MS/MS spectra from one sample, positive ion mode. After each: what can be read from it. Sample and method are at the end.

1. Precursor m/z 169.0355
69.008 : 82 C2HN2O+; 70.041 : 150; 95.060 : 31; 96.020 : 639 C3H2N3O+ (loss of C2H3NO2); 96.043 : 42; 98.035 : 272 C3H4N3O+ (loss of C2HNO2); 109.003 : 31; 122.062 : 58; 123.029 : 63 C4H3N4O+ (loss of CH2O2); 124.013 : 177 C4H2N3O2+ (loss of CH3NO); 126.030 : 523 C4H4N3O2+ (loss of HNCO); 127.033 : 32; 141.041 : 999 C4H5N4O2+ (loss of CO); 142.043 : 73; 151.024 : 141 C5H3N4O2+ (loss of H2O); 152.009 : 847; 153.011 : 34; 169.035 : 672 C5H5N4O3+ (precursor)
Result: Uric acid, C5H4N4O3, [M+H]+, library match (level 2). SMILES O=c1[nH]c(=O)c2[nH]c(=O)[nH]c2[nH]1 A positional isomer or stereoisomer could give the same spectrum. Belongs to Imidazopyrimidines. RT = 0.3 min

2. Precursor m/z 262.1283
84.045 : 141 C4H6NO+; 84.081 : 137 C5H10N+; 85.029 : 558 C4H5O2+; 86.098 : 156 C5H12N+; 87.031 : 154; 88.039 : 69 C3H6NO2+; 101.023 : 73 C4H5O3+; 114.092 : 138 C6H12NO+; 126.056 : 115 C6H8NO2+; 126.091 : 196 C7H12NO+; 130.050 : 97 C5H8NO3+; 130.085 : 115 C6H12NO2+; 132.100 : 118; 138.093 : 76 C8H12NO+; 142.086 : 145 C7H12NO2+; 144.102 : 180 C7H14NO2+; 145.072 : 461; 150.031 : 69; 151.028 : 108; 182.118 : 238 C10H16NO2+ (loss of CH4O4); 193.002 : 134; 198.112 : 91 C10H16NO3+ (loss of CH2O2 + H2O); 200.128 : 999 C10H18NO3+ (loss of CH2O3); 215.139 : 465; 218.138 : 78 C10H20NO4+ (loss of CO2); 228.123 : 370; 246.133 : 132; 262.129 : 284 C11H20NO6+ (precursor)
Result: [M+H]+ of CAR 4:1;O2, C11H19NO6 (rule-based lipid annotation). The places of the oxygens and of any double bond are not determined. RT = 0.4 min

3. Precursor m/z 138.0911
65.041 : 31; 77.039 : 366 C6H5+ (loss of C2H7NO); 78.042 : 41; 91.055 : 544 C7H7+ (loss of CH5NO); 92.058 : 41; 93.071 : 201 C7H9+ (loss of CH3NO); 94.042 : 58; 95.049 : 471 C6H7O+ (loss of C2H5N); 102.047 : 63; 103.054 : 999 C8H7+ (loss of H2O + NH3); 104.058 : 105; 105.045 : 893; 106.048 : 82; 110.032 : 40; 119.034 : 39; 121.065 : 647 C8H9O+ (loss of NH3); 122.068 : 75
Result: Composition C8H12NO+; not identified further. Class: Benzene and substituted derivatives. RT = 0.4 min

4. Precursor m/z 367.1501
130.066 : 241 C9H8N+; 144.081 : 489 C10H10N+; 156.081 : 741 C11H10N+; 157.084 : 111; 158.060 : 116 C10H8NO+; 158.095 : 141; 160.076 : 252 C10H10NO+; 168.081 : 238 C12H10N+; 170.059 : 406 C11H8NO+; 172.076 : 89 C11H10NO+; 182.060 : 333 C12H8NO+; 184.075 : 664 C12H10NO+; 186.090 : 89; 188.070 : 354 C11H10NO2+; 198.091 : 97 C13H12NO+; 200.070 : 96 C12H10NO2+; 202.086 : 445 C12H12NO2+; 212.070 : 204; 228.064 : 132; 229.097 : 232 C13H13N2O2+; 230.081 : 999 C13H12NO3+; 231.084 : 134; 247.107 : 131; 254.081 : 149 C15H12NO3+; 258.112 : 195 C15H16NO3+; 314.103 : 104 C17H16NO5+ (loss of 2 H2O + NH3); 332.113 : 240 C17H18NO6+ (loss of H2O + NH3); 350.124 : 113 C17H20NO7+ (loss of NH3)
Result: C17H23N2O7+ fits the precursor and fragments; [M+H]+ of C17H22N2O7. Structure not assigned. RT = 0.4 min

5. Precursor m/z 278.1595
85.027 : 80 C4H5O2+; 86.098 : 66 C5H12N+; 87.033 : 147; 88.039 : 93 C3H6NO2+; 98.095 : 75 C6H12N+; 105.034 : 50 C7H5O+; 128.108 : 180 C7H14NO+; 130.066 : 47 C9H8N+; 140.072 : 47 C7H10NO2+; 140.105 : 142; 144.099 : 79; 145.073 : 395; 146.058 : 49; 150.056 : 51 C8H8NO2+; 156.104 : 116 C8H14NO2+; 158.059 : 94; 178.124 : 50 C11H16NO+; 196.133 : 203 C11H18NO2+ (loss of CH6O4); 200.127 : 50; 214.144 : 999 C11H20NO3+ (loss of CH2O2 + H2O); 215.144 : 124; 232.160 : 54; 242.139 : 349 C12H20NO4+ (loss of 2 H2O); 243.141 : 66; 260.149 : 228 C12H22NO5+ (loss of H2O); 276.131 : 49
Result: C12H24NO6+; most likely C12H23NO6 as [M+H]+. No structure assigned. RT = 0.5 min

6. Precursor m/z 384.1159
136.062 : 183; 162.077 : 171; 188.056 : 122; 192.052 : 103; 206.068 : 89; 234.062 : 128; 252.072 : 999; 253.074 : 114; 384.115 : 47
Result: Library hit: S-N6-succinyladenosine; C14H17N5O8; [M+H]+; n1cnc2c(ncn2C2OC(CO)C(O)C2O)c1NC(CC(=O)O)C(=O)O. RT = 0.7 min

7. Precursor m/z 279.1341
91.054 : 130 C7H7+; 92.050 : 35; 116.071 : 277 C5H10NO2+; 118.065 : 45 C8H8N+; 119.049 : 233 C8H7O+; 126.022 : 63; 136.076 : 999 C8H10NO+; 137.082 : 93; 145.074 : 40; 147.051 : 36; 166.070 : 60; 181.035 : 63; 207.053 : 67; 214.143 : 52
Result: tyrosyl-proline, NC(Cc1ccc(O)cc1)C(=O)N1CCCC1C(=O)O or a close isomer (C14H18N2O4, [M+H]+). Class: Carboxylic acids and derivatives. RT = 0.7 min.
Structure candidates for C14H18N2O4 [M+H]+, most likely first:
tyrosyl-proline, NC(Cc1ccc(O)cc1)C(=O)N1CCCC1C(=O)O: 0.93
other: 0.07

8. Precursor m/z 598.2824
74.062 : 56 C3H8NO+; 116.071 : 46 C5H10NO2+; 126.055 : 588 C6H8NO2+; 127.042 : 40; 127.057 : 53; 132.102 : 97 C6H14NO2+; 138.056 : 484 C7H8NO2+; 144.066 : 524 C6H10NO3+; 168.066 : 236 C8H10NO3+; 169.071 : 42; 186.075 : 775; 187.077 : 95; 187.144 : 69 C9H19N2O2+; 204.086 : 999 C8H14NO5+; 205.091 : 165; 215.140 : 76 C10H19N2O3+; 233.149 : 758 C10H21N2O4+; 234.151 : 62; 276.147 : 65 C12H22NO6+; 337.103 : 171; 338.109 : 46; 365.142 : 65; 366.103 : 47; 366.140 : 326; 378.128 : 73 C11H24NO13+; 394.094 : 56 C9H20N3O14+; 412.103 : 97; 436.235 : 44
Result: C24H44N3O14+; most likely C24H43N3O14 as [M+H]+. No structure assigned. Class: Organooxygen compounds. RT = 0.8 min.
Structure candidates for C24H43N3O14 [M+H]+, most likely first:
CCC(C)C(NC(=O)C(N)C(C)OC1OC(CO)C(O)C(OC2OC(CO)C(O)C(O)C2O)C1NC(C)=O)C(=O)O (in silico): 0.08
CC(=O)NC1C(OC(C)C(N)C(=O)NC(CC(C)C)C(=O)O)OC(CO)C(O)C1OC1OC(CO)C(O)C(O)C1O (in silico): 0.04
other: 0.88

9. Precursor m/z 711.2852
116.071 : 999 C5H10NO2+; 117.074 : 73; 167.083 : 33; 195.077 : 61 C9H11N2O3+; 213.086 : 40; 241.081 : 158; 356.145 : 334; 357.147 : 41; 365.133 : 52; 366.093 : 35; 366.143 : 44; 394.090 : 55; 412.099 : 168; 413.106 : 53
Result: Composition C30H43N6O14+; not identified further. RT = 0.9 min.
Structure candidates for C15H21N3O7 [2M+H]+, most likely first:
O=C(O)CCC(NC(=O)C1CCC(=O)N1)C(=O)N1CCCC1C(=O)O (in silico): 0.18
other: 0.82

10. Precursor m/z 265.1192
83.060 : 38 C4H7N2+; 84.045 : 306 C4H6NO+; 91.055 : 387 C7H7+ benzyl/tropylium; 129.068 : 50 C5H9N2O2+; 130.051 : 999 C5H8NO3+; 131.055 : 55; 136.076 : 136 C8H10NO+; 147.078 : 77 C5H11N2O3+
Result: Level 2: Phenylacetylglutamine | C13H16N2O4 | [M+H]+ | C(CC(NC(=O)Cc1ccccc1)C(=O)O)C(N)=O. RT = 1.9 min

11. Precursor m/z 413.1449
120.066 : 48 C4H10NO3+; 136.063 : 999; 137.065 : 74; 162.042 : 624; 163.044 : 43; 281.102 : 307 C10H13N6O4+; 282.104 : 33
Result: [M+H]+ of N6-Threonylcarbamoyladenosine (C15H20N6O8); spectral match. CC(O)C(NC(=O)Nc1ncnc2c1ncn2C1OC(CO)C(O)C1O)C(=O)O Stereochemistry is not determined. RT = 2.3 min

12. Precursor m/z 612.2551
126.022 : 391 C2H8NO3S+; 171.118 : 76 C13H15+; 197.132 : 120 C15H17+; 208.064 : 261 C7H14NO4S+; 209.133 : 93 C16H17+; 211.151 : 103; 225.166 : 184 C17H21+; 227.145 : 143; 235.150 : 126; 248.096 : 77; 253.162 : 231; 293.230 : 86; 317.230 : 429; 318.230 : 100; 323.241 : 181; 333.223 : 84; 335.238 : 999; 336.246 : 223; 337.107 : 130; 353.250 : 112; 448.257 : 563; 449.260 : 137; 460.255 : 958; 461.260 : 268; 462.254 : 84; 466.268 : 110; 478.266 : 293; 479.273 : 121 C23H43O8S+
Result: C26H46NO11S2+; most likely C26H45NO11S2 as [M+H]+. No structure assigned. Class: Steroids and steroid derivatives. RT = 2.3 min.
Structure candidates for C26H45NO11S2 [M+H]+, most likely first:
CC(CCC(=O)NCCS(=O)(=O)O)C1CCC2C3C(O)CC4CC(OS(=O)(=O)O)CCC4(CO)C3CC(O)C12C (in silico): 0.07
CC(CCC(=O)NCCS(=O)(=O)O)C1CCC2C3C(O)CC4CC(OS(=O)(=O)O)CCC4(C)C3CC(O)C12CO (in silico): 0.05
other: 0.88

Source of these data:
Source: Homo sapiens
Acquired on: maXis
Preparation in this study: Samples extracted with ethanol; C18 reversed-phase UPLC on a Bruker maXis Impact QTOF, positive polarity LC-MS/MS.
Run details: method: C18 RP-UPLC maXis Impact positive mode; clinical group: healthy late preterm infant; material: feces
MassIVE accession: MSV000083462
